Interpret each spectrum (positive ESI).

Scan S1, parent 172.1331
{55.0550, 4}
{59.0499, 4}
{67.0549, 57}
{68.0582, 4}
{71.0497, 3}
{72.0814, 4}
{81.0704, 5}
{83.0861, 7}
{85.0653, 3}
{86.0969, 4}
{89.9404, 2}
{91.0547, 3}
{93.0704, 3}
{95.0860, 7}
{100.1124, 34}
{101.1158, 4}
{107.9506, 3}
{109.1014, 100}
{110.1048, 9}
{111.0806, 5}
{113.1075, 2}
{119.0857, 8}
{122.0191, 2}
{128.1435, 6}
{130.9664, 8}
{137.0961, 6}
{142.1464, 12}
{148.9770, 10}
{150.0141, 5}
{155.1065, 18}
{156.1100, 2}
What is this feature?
Composition C9H18NO2+; not identified further. Eluted at 176 s.
Fragment ions: 59.0499 C3H7O+; 67.0549 C5H7+; 81.0704 C6H9+ loss of C3H9NO2; 83.0861 C6H11+ loss of C3H7NO2; 95.0860 C7H11+ loss of C2H7NO2; 109.1014 C8H13+ loss of CH5NO2; 111.0806 C7H11O+ loss of C2H7NO; 119.0857 C9H11+ loss of 2 H2O + NH3; 137.0961 C9H13O+ loss of H2O + NH3; 155.1065 C9H15O2+ loss of NH3

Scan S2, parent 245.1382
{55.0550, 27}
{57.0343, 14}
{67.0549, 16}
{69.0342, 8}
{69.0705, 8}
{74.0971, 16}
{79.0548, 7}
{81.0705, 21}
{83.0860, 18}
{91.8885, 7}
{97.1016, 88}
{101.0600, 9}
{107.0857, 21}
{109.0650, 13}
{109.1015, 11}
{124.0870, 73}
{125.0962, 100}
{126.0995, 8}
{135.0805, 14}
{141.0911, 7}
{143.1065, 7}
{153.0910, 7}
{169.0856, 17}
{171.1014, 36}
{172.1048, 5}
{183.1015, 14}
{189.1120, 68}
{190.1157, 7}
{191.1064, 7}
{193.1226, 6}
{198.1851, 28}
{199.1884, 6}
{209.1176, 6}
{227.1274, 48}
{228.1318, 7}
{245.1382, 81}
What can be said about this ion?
Composition C12H21O5+; not identified further. Eluted at 177 s.
Fragment ions: 55.0550 C4H7+; 57.0343 C3H5O+; 67.0549 C5H7+; 69.0342 C4H5O+; 69.0705 C5H9+; 79.0548 C6H7+; 81.0705 C6H9+; 83.0860 C6H11+; 97.1016 C7H13+; 101.0600 C5H9O2+; 107.0857 C8H11+; 109.0650 C7H9O+; 109.1015 C8H13+; 125.0962 C8H13O+; 135.0805 C9H11O+; 141.0911 C8H13O2+; 143.1065 C8H15O2+; 153.0910 C9H13O2+ loss of C3H8O3; 169.0856 C9H13O3+ loss of C3H8O2; 171.1014 C9H15O3+ loss of C3H6O2; 183.1015 C10H15O3+ loss of C2H6O2; 189.1120 C9H17O4+ loss of C3H4O; 191.1064 C12H15O2+ loss of 3 H2O; 209.1176 C12H17O3+ loss of 2 H2O; 227.1274 C12H19O4+ loss of H2O; 245.1382 C12H21O5+ precursor

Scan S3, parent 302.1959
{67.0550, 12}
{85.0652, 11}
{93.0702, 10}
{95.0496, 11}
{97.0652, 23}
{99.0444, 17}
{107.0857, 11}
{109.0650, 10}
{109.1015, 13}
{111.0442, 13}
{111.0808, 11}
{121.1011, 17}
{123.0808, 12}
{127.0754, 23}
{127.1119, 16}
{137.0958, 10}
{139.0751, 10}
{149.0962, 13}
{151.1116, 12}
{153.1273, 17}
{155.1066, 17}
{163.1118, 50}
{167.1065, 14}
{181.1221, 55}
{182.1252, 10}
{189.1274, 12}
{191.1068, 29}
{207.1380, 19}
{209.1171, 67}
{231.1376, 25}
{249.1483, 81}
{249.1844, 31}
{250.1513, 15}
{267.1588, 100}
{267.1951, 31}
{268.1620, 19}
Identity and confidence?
Ion C15H28NO5+, likely [M+NH4]+ of C15H24O5; structure open. Eluted at 185 s.
Fragment ions: 67.0550 C5H7+; 85.0652 C5H9O+; 93.0702 C7H9+; 95.0496 C6H7O+; 97.0652 C6H9O+; 99.0444 C5H7O2+; 107.0857 C8H11+; 109.0650 C7H9O+; 109.1015 C8H13+; 111.0442 C6H7O2+; 111.0808 C7H11O+; 121.1011 C9H13+; 123.0808 C8H11O+; 127.0754 C7H11O2+; 127.1119 C8H15O+; 137.0958 C9H13O+; 139.0751 C8H11O2+; 149.0962 C10H13O+; 151.1116 C10H15O+; 153.1273 C10H17O+; 155.1066 C9H15O2+; 163.1118 C11H15O+; 167.1065 C10H15O2+; 181.1221 C11H17O2+; 189.1274 C13H17O+; 191.1068 C12H15O2+; 207.1380 C13H19O2+ loss of C2H9NO3; 209.1171 C12H17O3+ loss of C3H11NO2; 231.1376 C15H19O2+ loss of H9NO3; 249.1483 C15H21O3+ loss of 2 H2O + NH3; 267.1588 C15H23O4+ loss of H2O + NH3

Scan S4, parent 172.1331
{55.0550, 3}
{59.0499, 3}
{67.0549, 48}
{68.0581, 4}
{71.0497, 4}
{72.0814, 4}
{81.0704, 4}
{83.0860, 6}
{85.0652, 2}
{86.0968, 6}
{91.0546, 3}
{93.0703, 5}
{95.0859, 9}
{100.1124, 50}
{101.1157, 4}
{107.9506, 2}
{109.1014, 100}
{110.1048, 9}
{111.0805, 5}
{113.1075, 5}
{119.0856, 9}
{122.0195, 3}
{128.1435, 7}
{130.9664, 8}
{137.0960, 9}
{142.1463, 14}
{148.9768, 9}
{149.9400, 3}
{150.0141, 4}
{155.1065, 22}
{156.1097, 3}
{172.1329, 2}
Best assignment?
Composition C9H18NO2+; not identified further. Eluted at 187 s.
Fragment ions: 67.0549 C5H7+; 81.0704 C6H9+ loss of C3H9NO2; 83.0860 C6H11+ loss of C3H7NO2; 93.0703 C7H9+ loss of C2H9NO2; 95.0859 C7H11+ loss of C2H7NO2; 109.1014 C8H13+ loss of CH5NO2; 111.0805 C7H11O+ loss of C2H7NO; 119.0856 C9H11+ loss of 2 H2O + NH3; 137.0960 C9H13O+ loss of H2O + NH3; 155.1065 C9H15O2+ loss of NH3; 172.1329 C9H18NO2+ precursor

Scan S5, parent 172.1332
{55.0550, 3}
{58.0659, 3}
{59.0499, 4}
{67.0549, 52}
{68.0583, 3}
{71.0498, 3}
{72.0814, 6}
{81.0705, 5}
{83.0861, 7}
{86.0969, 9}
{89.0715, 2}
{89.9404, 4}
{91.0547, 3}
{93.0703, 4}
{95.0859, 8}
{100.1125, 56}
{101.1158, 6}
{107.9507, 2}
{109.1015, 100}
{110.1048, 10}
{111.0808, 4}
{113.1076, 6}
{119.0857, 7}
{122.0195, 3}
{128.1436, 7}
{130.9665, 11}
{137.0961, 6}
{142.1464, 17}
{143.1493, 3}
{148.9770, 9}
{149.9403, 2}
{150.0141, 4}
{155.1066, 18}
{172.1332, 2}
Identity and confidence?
Composition C9H18NO2+; not identified further. Eluted at 197 s.
Fragment ions: 59.0499 C3H7O+; 67.0549 C5H7+; 81.0705 C6H9+ loss of C3H9NO2; 83.0861 C6H11+ loss of C3H7NO2; 95.0859 C7H11+ loss of C2H7NO2; 109.1015 C8H13+ loss of CH5NO2; 111.0808 C7H11O+ loss of C2H7NO; 119.0857 C9H11+ loss of 2 H2O + NH3; 137.0961 C9H13O+ loss of H2O + NH3; 155.1066 C9H15O2+ loss of NH3; 172.1332 C9H18NO2+ precursor

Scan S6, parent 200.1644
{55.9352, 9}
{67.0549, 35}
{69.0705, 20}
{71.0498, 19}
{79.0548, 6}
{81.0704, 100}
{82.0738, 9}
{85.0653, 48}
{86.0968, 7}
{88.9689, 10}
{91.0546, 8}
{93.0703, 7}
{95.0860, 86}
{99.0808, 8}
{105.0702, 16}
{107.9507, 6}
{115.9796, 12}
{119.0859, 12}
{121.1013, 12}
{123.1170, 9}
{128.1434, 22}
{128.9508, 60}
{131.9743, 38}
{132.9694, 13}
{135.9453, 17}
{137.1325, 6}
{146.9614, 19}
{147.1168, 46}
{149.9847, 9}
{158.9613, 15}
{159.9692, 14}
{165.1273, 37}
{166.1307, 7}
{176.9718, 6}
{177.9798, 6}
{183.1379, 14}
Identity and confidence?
Composition C11H22NO2+; not identified further. Eluted at 201 s.
Fragment ions: 67.0549 C5H7+; 69.0705 C5H9+; 71.0498 C4H7O+; 79.0548 C6H7+; 81.0704 C6H9+; 85.0653 C5H9O+; 91.0546 C7H7+; 93.0703 C7H9+; 95.0860 C7H11+; 99.0808 C6H11O+; 105.0702 C8H9+ loss of C3H13NO2; 119.0859 C9H11+ loss of C2H11NO2; 121.1013 C9H13+ loss of C2H9NO2; 123.1170 C9H15+ loss of C2H7NO2; 137.1325 C10H17+ loss of CH5NO2; 147.1168 C11H15+ loss of 2 H2O + NH3; 165.1273 C11H17O+ loss of H2O + NH3; 183.1379 C11H19O2+ loss of NH3

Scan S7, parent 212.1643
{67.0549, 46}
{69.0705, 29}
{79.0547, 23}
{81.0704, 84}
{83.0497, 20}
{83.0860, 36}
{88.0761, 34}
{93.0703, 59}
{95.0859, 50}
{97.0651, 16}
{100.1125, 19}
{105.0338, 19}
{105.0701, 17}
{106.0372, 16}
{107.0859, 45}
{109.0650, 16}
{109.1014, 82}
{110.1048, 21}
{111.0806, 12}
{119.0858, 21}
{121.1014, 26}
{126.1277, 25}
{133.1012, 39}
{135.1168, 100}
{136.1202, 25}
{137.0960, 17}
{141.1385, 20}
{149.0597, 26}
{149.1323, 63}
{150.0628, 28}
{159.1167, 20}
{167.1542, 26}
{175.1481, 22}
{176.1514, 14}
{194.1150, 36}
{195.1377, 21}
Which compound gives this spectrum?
Composition C12H22NO2+; not identified further. Eluted at 205 s.
Fragment ions: 67.0549 C5H7+; 69.0705 C5H9+; 79.0547 C6H7+; 81.0704 C6H9+; 83.0497 C5H7O+; 83.0860 C6H11+; 93.0703 C7H9+; 95.0859 C7H11+; 97.0651 C6H9O+; 105.0338 C7H5O+; 105.0701 C8H9+; 107.0859 C8H11+; 109.0650 C7H9O+; 109.1014 C8H13+; 111.0806 C7H11O+; 119.0858 C9H11+ loss of C3H11NO2; 121.1014 C9H13+ loss of C3H9NO2; 133.1012 C10H13+ loss of C2H9NO2; 135.1168 C10H15+ loss of C2H7NO2; 137.0960 C9H13O+ loss of C3H9NO; 149.1323 C11H17+ loss of CH5NO2; 159.1167 C12H15+ loss of 2 H2O + NH3; 195.1377 C12H19O2+ loss of NH3

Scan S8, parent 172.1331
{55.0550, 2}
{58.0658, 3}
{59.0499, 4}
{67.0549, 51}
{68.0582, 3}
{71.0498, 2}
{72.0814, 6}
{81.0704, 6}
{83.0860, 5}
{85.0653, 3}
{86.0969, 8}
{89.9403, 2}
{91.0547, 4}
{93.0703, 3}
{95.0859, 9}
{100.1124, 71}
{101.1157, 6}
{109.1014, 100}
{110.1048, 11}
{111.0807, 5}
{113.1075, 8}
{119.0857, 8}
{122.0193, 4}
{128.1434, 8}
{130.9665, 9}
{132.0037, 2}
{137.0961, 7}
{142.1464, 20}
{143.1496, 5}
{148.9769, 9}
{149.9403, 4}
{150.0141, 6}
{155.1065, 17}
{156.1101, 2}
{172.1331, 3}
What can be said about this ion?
Composition C9H18NO2+; not identified further. Eluted at 208 s.
Fragment ions: 67.0549 C5H7+; 81.0704 C6H9+ loss of C3H9NO2; 83.0860 C6H11+ loss of C3H7NO2; 91.0547 C7H7+ loss of C2H11NO2; 95.0859 C7H11+ loss of C2H7NO2; 109.1014 C8H13+ loss of CH5NO2; 111.0807 C7H11O+ loss of C2H7NO; 119.0857 C9H11+ loss of 2 H2O + NH3; 137.0961 C9H13O+ loss of H2O + NH3; 155.1065 C9H15O2+ loss of NH3; 172.1331 C9H18NO2+ precursor

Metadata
Species: Homo sapiens
MS platform: Q Exactive
Study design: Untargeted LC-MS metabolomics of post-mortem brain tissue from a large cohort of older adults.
Material: brain tissue
Title: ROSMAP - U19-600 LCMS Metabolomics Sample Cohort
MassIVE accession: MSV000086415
